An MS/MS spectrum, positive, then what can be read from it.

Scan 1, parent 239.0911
strong (>30%): 203.0698 [C12H11O3+] 179.0699 [C10H11O3+] 161.0595 [C10H9O2+]
medium (5-30%): 221.0806 [C12H13O4+] 177.0908 [C11H13O2+] 175.0751 [C11H11O2+] 155.0337 [C7H7O4+] 133.0646 [C9H9O+]
weak (<5%): 193.0856 147.0802 [C10H11O+] 135.0802 [C9H11O+]
What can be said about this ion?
Composition C12H15O5+; not identified further. (p = 0.99). Observed at 3.5 min.

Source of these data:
Source given for the study: environmental samples
Instrument: Q Exactive
Preparation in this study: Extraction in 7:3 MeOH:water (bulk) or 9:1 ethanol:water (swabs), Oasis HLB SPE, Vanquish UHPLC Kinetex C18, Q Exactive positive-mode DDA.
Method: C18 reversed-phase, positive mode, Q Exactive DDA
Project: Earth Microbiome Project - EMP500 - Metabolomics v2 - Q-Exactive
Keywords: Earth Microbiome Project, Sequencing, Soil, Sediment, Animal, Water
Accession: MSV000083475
